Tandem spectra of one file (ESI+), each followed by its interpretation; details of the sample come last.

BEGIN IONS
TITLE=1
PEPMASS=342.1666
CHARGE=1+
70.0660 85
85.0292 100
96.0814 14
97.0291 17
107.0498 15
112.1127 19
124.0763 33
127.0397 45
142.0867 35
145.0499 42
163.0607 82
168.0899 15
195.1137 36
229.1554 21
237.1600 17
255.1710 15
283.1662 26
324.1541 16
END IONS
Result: Ion C15H24N3O6+; neutral C15H23N3O6, RDBE 6; structure open. Observed at 363 s.
Annotated peaks: 283.1662 C14H23N2O4+ (CHNO2 lost); 255.1710 C13H23N2O3+ (C2HNO3 lost); 237.1600 C13H21N2O2+; 229.1554 C11H21N2O3+; 195.1137 C10H15N2O2+; 168.0899 C8H12N2O2+•; 163.0607 C6H11O5+; 145.0499 C6H9O4+; 142.0867 C7H12NO2+; 127.0397 C6H7O3+; 124.0763 C7H10NO+; 112.1127 C7H14N+; 107.0498 C7H7O+; 97.0291 C5H5O2+; 96.0814 C6H10N+; 85.0292 C4H5O2+; 70.0660 C4H8N+

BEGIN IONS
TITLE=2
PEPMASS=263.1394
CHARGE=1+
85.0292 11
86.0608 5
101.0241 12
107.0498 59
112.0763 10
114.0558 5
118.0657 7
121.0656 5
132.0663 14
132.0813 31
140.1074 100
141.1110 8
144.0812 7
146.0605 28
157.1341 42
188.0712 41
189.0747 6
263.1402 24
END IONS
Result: Composition C14H19N2O3+; not identified further. Confidence 1.00. Observed at 363 s.
Annotated peaks: 263.1402 C14H19N2O3+ (precursor); 188.0712 C11H10NO2+ (C3H9NO lost); 146.0605 C9H8NO+; 144.0812 C10H10N+; 140.1074 C8H14NO+; 132.0813 C9H10N+; 132.0663 C5H10NO3+; 121.0656 C8H9O+; 118.0657 C8H8N+; 114.0558 C5H8NO2+; 112.0763 C6H10NO+; 107.0498 C7H7O+; 101.0241 C4H5O3+; 86.0608 C4H8NO+; 85.0292 C4H5O2+

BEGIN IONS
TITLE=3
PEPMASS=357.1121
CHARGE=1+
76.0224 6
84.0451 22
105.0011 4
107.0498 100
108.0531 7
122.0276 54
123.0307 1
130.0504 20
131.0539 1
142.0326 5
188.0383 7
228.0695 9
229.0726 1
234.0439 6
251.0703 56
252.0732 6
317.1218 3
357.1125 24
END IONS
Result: Likely formula C15H20N2O6S ([M+H]+, ion C15H21N2O6S+). Confidence 0.93. Observed at 363 s.
Annotated peaks: 357.1125 C15H21N2O6S+ (precursor); 251.0703 C8H15N2O5S+; 234.0439 C8H12NO5S+; 228.0695 C10H14NO3S+; 188.0383 C7H10NO3S+; 142.0326 C6H8NOS+; 130.0504 C5H8NO3+; 122.0276 C3H8NO2S+; 107.0498 C7H7O+; 105.0011 C3H5O2S+; 84.0451 C4H6NO+; 76.0224 C2H6NS+

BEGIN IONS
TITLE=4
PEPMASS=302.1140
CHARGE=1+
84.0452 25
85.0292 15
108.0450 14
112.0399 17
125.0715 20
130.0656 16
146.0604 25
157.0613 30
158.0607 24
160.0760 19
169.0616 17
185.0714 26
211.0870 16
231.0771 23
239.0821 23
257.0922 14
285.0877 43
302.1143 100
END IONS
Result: Composition C15H16N3O4+; not identified further. Confidence 0.99. Observed at 363 s.
Annotated peaks: 302.1143 C15H16N3O4+ (precursor); 285.0877 C15H13N2O4+ (NH3 lost); 239.0821 C14H11N2O2+ (CH5NO2 lost); 231.0771 C12H11N2O3+ (C3H5NO lost); 211.0870 C13H11N2O+ (C2H5NO3 lost); 185.0714 C11H9N2O+; 169.0616 C7H9N2O3+; 160.0760 C10H10NO+; 158.0607 C10H8NO+; 157.0613 C6H9N2O3+; 146.0604 C9H8NO+; 130.0656 C9H8N+; 125.0715 C6H9N2O+; 112.0399 C5H6NO2+; 108.0450 C6H6NO+; 85.0292 C4H5O2+; 84.0452 C4H6NO+

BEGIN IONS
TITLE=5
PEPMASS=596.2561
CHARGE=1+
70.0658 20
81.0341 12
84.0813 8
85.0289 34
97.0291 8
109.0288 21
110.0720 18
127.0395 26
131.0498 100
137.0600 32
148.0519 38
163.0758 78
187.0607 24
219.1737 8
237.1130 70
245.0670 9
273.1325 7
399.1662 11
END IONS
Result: Composition C25H42NO15+; not identified further. Confidence 1.00. Observed at 365 s.
Annotated peaks: 399.1662 C19H27O9+; 245.0670 C10H13O7+; 237.1130 C13H17O4+; 187.0607 C8H11O5+; 163.0758 C10H11O2+; 148.0519 C9H8O2+•; 137.0600 C8H9O2+; 131.0498 C9H7O+; 127.0395 C6H7O3+; 109.0288 C6H5O2+; 97.0291 C5H5O2+; 85.0289 C4H5O2+; 81.0341 C5H5O+

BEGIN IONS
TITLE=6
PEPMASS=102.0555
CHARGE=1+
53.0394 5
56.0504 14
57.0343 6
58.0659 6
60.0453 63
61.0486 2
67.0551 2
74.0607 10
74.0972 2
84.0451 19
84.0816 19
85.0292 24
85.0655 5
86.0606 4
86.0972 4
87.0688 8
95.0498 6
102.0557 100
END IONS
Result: Composition C4H8NO2+; not identified further. Confidence 0.99. Observed at 366 s.
Annotated peaks: 102.0557 C4H8NO2+ (precursor); 85.0292 C4H5O2+ (NH3 lost); 84.0451 C4H6NO+ (H2O lost); 74.0607 C3H8NO+ (CO lost); 60.0453 C2H6NO+ (C2H2O lost); 58.0659 C3H8N+ (CO2 lost); 57.0343 C3H5O+ (CH3NO lost); 56.0504 C3H6N+ (CH2O2 lost)

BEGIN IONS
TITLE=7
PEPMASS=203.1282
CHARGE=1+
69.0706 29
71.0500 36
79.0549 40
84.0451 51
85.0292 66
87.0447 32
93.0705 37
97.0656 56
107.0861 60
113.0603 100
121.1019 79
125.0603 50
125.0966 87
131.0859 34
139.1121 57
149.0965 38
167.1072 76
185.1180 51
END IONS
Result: Composition C10H19O4+; not identified further. Confidence 1.00. Observed at 366 s.
Annotated peaks: 185.1180 C10H17O3+ (H2O lost); 167.1072 C10H15O2+ (2 H2O lost); 149.0965 C10H13O+ (3 H2O lost); 139.1121 C9H15O+ (CH2O2 + H2O lost); 131.0859 C10H11+ (H8O4 lost); 125.0966 C8H13O+ (C2H6O3 lost); 125.0603 C7H9O2+ (C3H10O2 lost); 121.1019 C9H13+ (CH6O4 lost); 113.0603 C6H9O2+ (C4H10O2 lost); 107.0861 C8H11+ (C2H8O4 lost); 97.0656 C6H9O+; 93.0705 C7H9+; 87.0447 C4H7O2+; 85.0292 C4H5O2+; 79.0549 C6H7+; 71.0500 C4H7O+; 69.0706 C5H9+

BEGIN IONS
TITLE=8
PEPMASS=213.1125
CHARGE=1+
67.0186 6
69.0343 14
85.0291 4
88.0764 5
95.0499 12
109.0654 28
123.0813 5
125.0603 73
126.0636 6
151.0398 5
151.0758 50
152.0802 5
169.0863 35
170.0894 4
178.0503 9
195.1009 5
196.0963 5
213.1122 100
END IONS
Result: Likely formula C11H16O4 ([M+H]+, ion C11H17O4+). Confidence 0.96. Observed at 366 s.
Annotated peaks: 213.1122 C11H17O4+ (precursor); 169.0863 C9H13O3+ (C2H4O lost); 151.0758 C9H11O2+ (C2H6O2 lost); 151.0398 C8H7O3+ (C3H10O lost); 125.0603 C7H9O2+ (C4H8O2 lost); 123.0813 C8H11O+ (C3H6O3 lost); 109.0654 C7H9O+; 95.0499 C6H7O+; 85.0291 C4H5O2+; 69.0343 C4H5O+; 67.0186 C4H3O+

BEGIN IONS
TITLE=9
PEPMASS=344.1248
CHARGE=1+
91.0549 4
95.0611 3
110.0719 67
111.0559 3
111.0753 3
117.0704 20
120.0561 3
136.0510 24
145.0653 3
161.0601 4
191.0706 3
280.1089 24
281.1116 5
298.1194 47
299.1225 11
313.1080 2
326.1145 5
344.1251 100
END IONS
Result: Likely formula C17H17N3O5 ([M+H]+, ion C17H18N3O5+). Confidence 0.81. Observed at 368 s.
Annotated peaks: 344.1251 C17H18N3O5+ (precursor); 326.1145 C17H16N3O4+ (H2O lost); 298.1194 C16H16N3O3+ (CH2O2 lost); 280.1089 C16H14N3O2+ (CH2O2 + H2O lost); 161.0601 C10H9O2+; 145.0653 C10H9O+; 136.0510 C6H6N3O+; 117.0704 C9H9+; 111.0559 C5H7N2O+; 110.0719 C5H8N3+; 95.0611 C5H7N2+; 91.0549 C7H7+

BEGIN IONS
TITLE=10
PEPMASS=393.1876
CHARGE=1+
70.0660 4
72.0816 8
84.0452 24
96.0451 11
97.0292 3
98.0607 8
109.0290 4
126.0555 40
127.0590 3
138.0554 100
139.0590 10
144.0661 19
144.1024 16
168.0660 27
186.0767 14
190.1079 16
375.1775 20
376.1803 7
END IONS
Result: Likely formula C16H28N2O9 ([M+H]+, ion C16H29N2O9+). Confidence 1.00. Observed at 369 s.
Annotated peaks: 375.1775 C16H27N2O8+ (H2O lost); 190.1079 C8H16NO4+; 186.0767 C8H12NO4+; 168.0660 C8H10NO3+; 144.1024 C7H14NO2+; 144.0661 C6H10NO3+; 138.0554 C7H8NO2+; 126.0555 C6H8NO2+; 98.0607 C5H8NO+; 96.0451 C5H6NO+; 84.0452 C4H6NO+; 72.0816 C4H10N+
Possible structures for C16H28N2O9 [M+H]+ (probability): CC(=O)NC1C(O)OC(CO)C(O)C1OC(C)C(=O)NC(C(=O)O)C(C)C (in silico), p=10%; CC(=O)NC(C=O)C(OC(C)C(=O)NC(C(=O)O)C(C)C)C(O)C(O)CO (in silico), p=3%; something else, p=87%

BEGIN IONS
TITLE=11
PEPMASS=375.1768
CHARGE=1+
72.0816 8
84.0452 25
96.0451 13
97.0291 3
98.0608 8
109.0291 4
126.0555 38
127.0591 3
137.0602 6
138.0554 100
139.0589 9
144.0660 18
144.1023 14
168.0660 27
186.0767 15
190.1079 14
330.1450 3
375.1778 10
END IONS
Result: Ion formula probably C16H27N2O8+. Confidence 0.83. Observed at 370 s.
Annotated peaks: 375.1778 C16H27N2O8+ (precursor); 190.1079 C8H16NO4+; 186.0767 C8H12NO4+; 168.0660 C8H10NO3+; 144.1023 C7H14NO2+; 144.0660 C6H10NO3+; 138.0554 C7H8NO2+; 137.0602 C8H9O2+; 126.0555 C6H8NO2+; 98.0608 C5H8NO+; 96.0451 C5H6NO+; 84.0452 C4H6NO+; 72.0816 C4H10N+

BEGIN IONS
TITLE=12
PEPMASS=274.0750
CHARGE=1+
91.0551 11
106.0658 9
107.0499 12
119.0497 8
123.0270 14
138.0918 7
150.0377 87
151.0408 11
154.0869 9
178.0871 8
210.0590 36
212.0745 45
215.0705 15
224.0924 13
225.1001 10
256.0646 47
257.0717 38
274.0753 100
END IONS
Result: Formula only (level 4): C11H15NO5S, [M+H]+. Observed at 370 s.
Annotated peaks: 274.0753 C11H16NO5S+ (precursor); 256.0646 C11H14NO4S+ (H2O lost); 225.1001 C11H15NO4+•; 224.0924 C11H14NO4+ (H2OS lost); 212.0745 C10H14NO2S+ (CH2O3 lost); 210.0590 C10H12NO2S+ (CH2O2 + H2O lost); 178.0871 C10H12NO2+ (CH4O3S lost); 154.0869 C8H12NO2+; 150.0377 C8H8NS+; 138.0918 C8H12NO+; 123.0270 C7H7S+; 119.0497 C8H7O+; 107.0499 C7H7O+; 106.0658 C7H8N+; 91.0551 C7H7+

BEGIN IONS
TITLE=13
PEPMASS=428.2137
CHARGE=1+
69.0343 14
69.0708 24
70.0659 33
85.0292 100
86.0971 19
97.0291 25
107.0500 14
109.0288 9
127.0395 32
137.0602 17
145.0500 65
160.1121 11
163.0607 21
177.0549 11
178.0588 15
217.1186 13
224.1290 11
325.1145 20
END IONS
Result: Composition C17H34NO11+; not identified further. Confidence 1.00. Observed at 370 s.
Annotated peaks: 325.1145 C12H21O10+; 224.1290 C12H18NO3+; 177.0549 C10H9O3+; 163.0607 C6H11O5+; 160.1121 C11H14N+; 145.0500 C6H9O4+; 137.0602 C8H9O2+; 127.0395 C6H7O3+; 109.0288 C6H5O2+; 107.0500 C7H7O+; 97.0291 C5H5O2+; 85.0292 C4H5O2+; 69.0708 C5H9+; 69.0343 C4H5O+

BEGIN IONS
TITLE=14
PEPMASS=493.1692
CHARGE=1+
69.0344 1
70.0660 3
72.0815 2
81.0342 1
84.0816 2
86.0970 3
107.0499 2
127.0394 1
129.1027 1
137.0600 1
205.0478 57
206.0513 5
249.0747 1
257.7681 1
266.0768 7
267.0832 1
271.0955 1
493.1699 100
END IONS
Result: Likely formula C22H30O11 ([M+Na]+, ion C22H30NaO11+). Confidence 0.94. Observed at 371 s.
Annotated peaks: 493.1699 C22H30NaO11+ (precursor); 266.0768 C11H15NaO6+•; 205.0478 C9H10NaO4+; 107.0499 C7H7O+
Possible structures for C22H30O11 [M+Na]+ (probability): COc1cc(C(O)C(CO)Oc2c(OC)cc(C(O)C(O)CO)cc2OC)cc(OC)c1O (in silico), p=18%; something else, p=82%

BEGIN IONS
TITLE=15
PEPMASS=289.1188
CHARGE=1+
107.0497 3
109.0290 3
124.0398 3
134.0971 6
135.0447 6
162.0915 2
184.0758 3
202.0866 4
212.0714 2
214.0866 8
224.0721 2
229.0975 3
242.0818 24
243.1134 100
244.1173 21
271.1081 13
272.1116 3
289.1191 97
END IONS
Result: Likely formula C15H16N2O4 ([M+H]+, ion C15H17N2O4+). Confidence 0.96. Observed at 373 s.
Annotated peaks: 289.1191 C15H17N2O4+ (precursor); 271.1081 C15H15N2O3+ (H2O lost); 243.1134 C14H15N2O2+ (CH2O2 lost); 242.0818 C14H12NO3+ (CH5NO lost); 214.0866 C13H12NO2+ (C2H5NO2 lost); 135.0447 C8H7O2+; 134.0971 C9H12N+
Possible structures for C15H16N2O4 [M+H]+ (probability): C=C1C2=C(C(=O)C(C)=C(OC)C2=O)N2CC3C(N3C)C12O, p=6%; O=C1CNC2(O)C3Cc4ccc(O)c5c4C2(CCN3)C1O5, p=4%; something else, p=90%

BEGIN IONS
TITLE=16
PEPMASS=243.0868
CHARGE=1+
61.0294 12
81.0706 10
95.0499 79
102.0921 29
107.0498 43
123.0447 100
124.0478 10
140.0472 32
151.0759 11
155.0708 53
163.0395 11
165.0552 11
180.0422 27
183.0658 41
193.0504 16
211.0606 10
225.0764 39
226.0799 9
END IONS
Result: Composition C11H15O6+; not identified further. Confidence 1.00. Observed at 373 s.
Annotated peaks: 225.0764 C11H13O5+ (H2O lost); 211.0606 C10H11O5+ (CH4O lost); 193.0504 C10H9O4+ (CH6O2 lost); 183.0658 C9H11O4+ (C2H4O2 lost); 180.0422 C9H8O4+•; 165.0552 C9H9O3+ (C2H6O3 lost); 163.0395 C9H7O3+ (C2H8O3 lost); 155.0708 C8H11O3+ (C3H4O3 lost); 151.0759 C9H11O2+ (C2H4O4 lost); 140.0472 C7H8O3+•; 123.0447 C7H7O2+; 107.0498 C7H7O+; 95.0499 C6H7O+; 81.0706 C6H9+; 61.0294 C2H5O2+

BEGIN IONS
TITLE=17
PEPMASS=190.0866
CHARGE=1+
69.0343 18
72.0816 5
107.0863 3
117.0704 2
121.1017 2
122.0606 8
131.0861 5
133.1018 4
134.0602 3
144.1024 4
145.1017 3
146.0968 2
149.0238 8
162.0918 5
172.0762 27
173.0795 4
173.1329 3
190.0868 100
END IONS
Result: Composition C11H12NO2+; not identified further. Confidence 0.96. Observed at 373 s.
Annotated peaks: 190.0868 C11H12NO2+ (precursor); 172.0762 C11H10NO+ (H2O lost); 162.0918 C10H12NO+ (CO lost); 146.0968 C10H12N+ (CO2 lost); 134.0602 C8H8NO+ (C3H4O lost); 131.0861 C10H11+ (CHNO2 lost); 122.0606 C7H8NO+ (C4H4O lost); 117.0704 C9H9+ (C2H3NO2 lost); 107.0863 C8H11+ (C3HNO2 lost); 69.0343 C4H5O+

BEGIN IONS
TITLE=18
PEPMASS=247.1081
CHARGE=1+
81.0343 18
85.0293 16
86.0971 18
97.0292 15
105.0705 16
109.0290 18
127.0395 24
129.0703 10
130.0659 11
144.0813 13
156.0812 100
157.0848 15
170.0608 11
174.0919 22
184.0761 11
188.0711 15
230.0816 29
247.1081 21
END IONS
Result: Likely formula C13H14N2O3 ([M+H]+, ion C13H15N2O3+). Confidence 0.90. Observed at 373 s.
Annotated peaks: 247.1081 C13H15N2O3+ (precursor); 230.0816 C13H12NO3+ (NH3 lost); 188.0711 C11H10NO2+ (C2H5NO lost); 184.0761 C12H10NO+ (CH5NO2 lost); 174.0919 C11H12NO+ (C2H3NO2 lost); 170.0608 C11H8NO+ (C2H7NO2 lost); 156.0812 C11H10N+ (C2H5NO3 lost); 144.0813 C10H10N+; 130.0659 C9H8N+; 129.0703 C10H9+; 127.0395 C6H7O3+; 109.0290 C6H5O2+; 105.0705 C8H9+; 97.0292 C5H5O2+; 85.0293 C4H5O2+; 81.0343 C5H5O+
Possible structures for C13H14N2O3 [M+H]+ (probability): O=C(O)C1Cc2c([nH]c3ccccc23)C(CO)N1, p=43%; 2-amino-5-(1H-indol-3-yl)-4-oxopentanoic acid, NC(CC(=O)Cc1c[nH]c2ccccc12)C(=O)O, p=4%; something else, p=53%

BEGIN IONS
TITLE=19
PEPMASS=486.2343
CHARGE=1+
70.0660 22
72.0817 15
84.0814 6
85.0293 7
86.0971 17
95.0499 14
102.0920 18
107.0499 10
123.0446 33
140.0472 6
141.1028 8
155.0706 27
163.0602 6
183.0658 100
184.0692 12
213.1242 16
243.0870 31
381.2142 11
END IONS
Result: Composition C23H36NO10+; not identified further. Confidence 1.00. Observed at 374 s.
Annotated peaks: 381.2142 C17H33O9+; 243.0870 C11H15O6+; 183.0658 C9H11O4+; 163.0602 C6H11O5+; 155.0706 C8H11O3+; 123.0446 C7H7O2+; 107.0499 C7H7O+; 95.0499 C6H7O+; 85.0293 C4H5O2+

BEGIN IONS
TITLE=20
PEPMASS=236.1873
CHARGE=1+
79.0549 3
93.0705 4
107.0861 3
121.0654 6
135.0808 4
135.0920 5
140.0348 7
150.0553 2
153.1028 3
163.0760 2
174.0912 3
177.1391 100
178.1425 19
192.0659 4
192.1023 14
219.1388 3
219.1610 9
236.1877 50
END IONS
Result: Likely formula C12H21N5 ([M+H]+, ion C12H22N5+). Confidence 0.97. Observed at 376 s.
Annotated peaks: 236.1877 C12H22N5+ (precursor); 219.1610 C12H19N4+ (NH3 lost); 177.1391 C11H17N2+ (CH5N3 lost); 135.0920 C8H11N2+

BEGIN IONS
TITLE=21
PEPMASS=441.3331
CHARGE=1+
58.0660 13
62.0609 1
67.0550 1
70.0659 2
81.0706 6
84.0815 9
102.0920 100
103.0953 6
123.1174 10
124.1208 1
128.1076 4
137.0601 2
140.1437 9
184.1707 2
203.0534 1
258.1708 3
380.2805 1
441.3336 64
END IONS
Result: Composition C24H45N2O5+; not identified further. Confidence 0.97. Observed at 376 s.
Annotated peaks: 441.3336 C24H45N2O5+ (precursor); 140.1437 C9H18N+; 128.1076 C7H14NO+; 123.1174 C9H15+; 102.0920 C5H12NO+; 84.0815 C5H10N+; 81.0706 C6H9+; 58.0660 C3H8N+

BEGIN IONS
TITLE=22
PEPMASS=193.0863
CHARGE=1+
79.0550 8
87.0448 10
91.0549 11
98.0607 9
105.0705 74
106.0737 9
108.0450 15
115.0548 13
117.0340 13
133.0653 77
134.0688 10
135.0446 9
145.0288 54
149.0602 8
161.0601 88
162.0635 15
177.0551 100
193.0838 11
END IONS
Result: Composition C11H13O3+; not identified further. Confidence 1.00. Observed at 376 s.
Annotated peaks: 177.0551 C10H9O3+ (CH4 lost); 161.0601 C10H9O2+ (CH4O lost); 149.0602 C9H9O2+ (C2H4O lost); 145.0288 C9H5O2+ (C2H8O lost); 135.0446 C8H7O2+ (C3H6O lost); 133.0653 C9H9O+ (C2H4O2 lost); 117.0340 C8H5O+ (C3H8O2 lost); 115.0548 C9H7+ (C2H6O3 lost); 105.0705 C8H9+ (C3H4O3 lost); 91.0549 C7H7+; 87.0448 C4H7O2+; 79.0550 C6H7+

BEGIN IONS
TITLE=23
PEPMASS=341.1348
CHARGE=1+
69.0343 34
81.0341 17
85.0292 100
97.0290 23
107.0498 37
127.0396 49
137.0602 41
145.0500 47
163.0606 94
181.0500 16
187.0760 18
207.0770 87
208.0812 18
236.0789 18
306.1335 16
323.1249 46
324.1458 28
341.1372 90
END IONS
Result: Composition C15H21N2O7+; not identified further. Confidence 0.91. Observed at 377 s.
Annotated peaks: 341.1372 C15H21N2O7+ (precursor); 323.1249 C15H19N2O6+ (H2O lost); 207.0770 C10H11N2O3+; 187.0760 C12H11O2+; 181.0500 C9H9O4+; 163.0606 C6H11O5+; 145.0500 C6H9O4+; 137.0602 C8H9O2+; 127.0396 C6H7O3+; 107.0498 C7H7O+; 97.0290 C5H5O2+; 85.0292 C4H5O2+; 81.0341 C5H5O+; 69.0343 C4H5O+

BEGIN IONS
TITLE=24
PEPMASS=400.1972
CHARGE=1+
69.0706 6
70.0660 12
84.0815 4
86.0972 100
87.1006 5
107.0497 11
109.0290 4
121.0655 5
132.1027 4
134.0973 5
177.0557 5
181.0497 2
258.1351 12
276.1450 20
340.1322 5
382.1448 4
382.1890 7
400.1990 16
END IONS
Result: Composition C19H30NO8+; not identified further. Confidence 0.99. Observed at 377 s.
Annotated peaks: 400.1990 C19H30NO8+ (precursor); 382.1890 C19H28NO7+ (H2O lost); 276.1450 C12H22NO6+; 258.1351 C12H20NO5+; 177.0557 C10H9O3+; 134.0973 C9H12N+; 121.0655 C8H9O+; 109.0290 C6H5O2+; 107.0497 C7H7O+; 86.0972 C5H12N+; 84.0815 C5H10N+; 70.0660 C4H8N+; 69.0706 C5H9+

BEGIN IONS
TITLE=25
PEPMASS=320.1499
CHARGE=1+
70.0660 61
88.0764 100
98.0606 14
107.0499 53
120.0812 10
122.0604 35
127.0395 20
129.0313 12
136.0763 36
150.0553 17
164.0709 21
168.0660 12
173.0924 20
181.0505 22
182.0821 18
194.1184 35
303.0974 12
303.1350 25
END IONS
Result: Composition C17H22NO5+; not identified further. Confidence 0.95. Observed at 377 s.
Annotated peaks: 194.1184 C11H16NO2+; 182.0821 C9H12NO3+; 181.0505 C9H9O4+; 168.0660 C8H10NO3+; 164.0709 C9H10NO2+; 150.0553 C8H8NO2+; 136.0763 C8H10NO+; 127.0395 C6H7O3+; 122.0604 C7H8NO+; 120.0812 C8H10N+; 107.0499 C7H7O+; 98.0606 C5H8NO+; 88.0764 C4H10NO+; 70.0660 C4H8N+

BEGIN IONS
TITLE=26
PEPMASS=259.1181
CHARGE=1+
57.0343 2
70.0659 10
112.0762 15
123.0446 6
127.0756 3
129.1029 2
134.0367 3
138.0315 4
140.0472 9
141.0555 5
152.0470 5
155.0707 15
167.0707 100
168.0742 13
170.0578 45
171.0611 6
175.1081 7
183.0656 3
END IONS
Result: Likely formula C12H18O6 ([M+H]+, ion C12H19O6+). Confidence 0.98. Observed at 378 s.
Annotated peaks: 170.0578 C8H10O4+•; 167.0707 C9H11O3+ (C3H8O3 lost); 155.0707 C8H11O3+; 141.0555 C7H9O3+; 123.0446 C7H7O2+
Possible structures for C12H18O6 [M+H]+ (probability): 3-[4-(hydroxymethyl)-2,6-dimethoxyphenoxy]propane-1,2-diol, COc1cc(CO)cc(OC)c1OCC(O)CO, p=30%; COc1cc(CO)cc(OC)c1OC(CO)CO (in silico), p=6%; something else, p=64%

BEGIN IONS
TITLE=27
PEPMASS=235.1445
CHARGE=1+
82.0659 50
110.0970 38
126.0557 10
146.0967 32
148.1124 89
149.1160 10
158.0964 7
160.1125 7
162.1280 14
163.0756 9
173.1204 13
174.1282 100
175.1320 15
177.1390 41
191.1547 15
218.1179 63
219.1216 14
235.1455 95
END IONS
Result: Likely formula C13H18N2O2 ([M+H]+, ion C13H19N2O2+). Confidence 0.83. Observed at 378 s.
Annotated peaks: 235.1455 C13H19N2O2+ (precursor); 218.1179 C13H16NO2+ (NH3 lost); 191.1547 C12H19N2+ (CO2 lost); 177.1390 C11H17N2+ (C2H2O2 lost); 174.1282 C12H16N+ (CH3NO2 lost); 173.1204 C12H15N+•; 163.0756 C10H11O2+ (C3H8N2 lost); 162.1280 C11H16N+ (C2H3NO2 lost); 160.1125 C11H14N+ (C2H5NO2 lost); 158.0964 C11H12N+ (C2H7NO2 lost); 148.1124 C10H14N+ (C3H5NO2 lost); 146.0967 C10H12N+ (C3H7NO2 lost); 126.0557 C6H8NO2+; 110.0970 C7H12N+; 82.0659 C5H8N+

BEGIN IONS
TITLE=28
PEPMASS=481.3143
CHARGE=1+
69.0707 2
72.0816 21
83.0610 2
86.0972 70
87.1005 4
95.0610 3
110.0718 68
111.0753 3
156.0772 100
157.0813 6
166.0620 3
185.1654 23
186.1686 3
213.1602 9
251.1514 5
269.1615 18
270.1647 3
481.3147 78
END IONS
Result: Likely formula C23H40N6O5 ([M+H]+, ion C23H41N6O5+). Class: Polypeptides. Confidence 0.99. Observed at 379 s.
Annotated peaks: 481.3147 C23H41N6O5+ (precursor); 269.1615 C12H21N4O3+; 251.1514 C12H19N4O2+; 213.1602 C11H21N2O2+; 185.1654 C10H21N2O+; 156.0772 C6H10N3O2+; 110.0718 C5H8N3+; 86.0972 C5H12N+; 72.0816 C4H10N+

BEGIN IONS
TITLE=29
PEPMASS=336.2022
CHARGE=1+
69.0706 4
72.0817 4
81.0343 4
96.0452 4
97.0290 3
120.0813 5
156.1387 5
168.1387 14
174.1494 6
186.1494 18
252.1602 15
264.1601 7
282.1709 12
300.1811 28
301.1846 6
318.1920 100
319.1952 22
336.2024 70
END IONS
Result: Likely formula C15H29NO7 ([M+H]+, ion C15H30NO7+). Confidence 0.99. Observed at 379 s.
Annotated peaks: 336.2024 C15H30NO7+ (precursor); 318.1920 C15H28NO6+ (H2O lost); 300.1811 C15H26NO5+ (2 H2O lost); 282.1709 C15H24NO4+ (3 H2O lost); 264.1601 C15H22NO3+ (H8O4 lost); 252.1602 C14H22NO3+ (CH8O4 lost); 186.1494 C10H20NO2+; 174.1494 C9H20NO2+; 168.1387 C10H18NO+; 156.1387 C9H18NO+; 120.0813 C8H10N+

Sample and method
Organism: Cyrtopodium glutiniferum
Mass spectrometer: Q Exactive Plus
Preparation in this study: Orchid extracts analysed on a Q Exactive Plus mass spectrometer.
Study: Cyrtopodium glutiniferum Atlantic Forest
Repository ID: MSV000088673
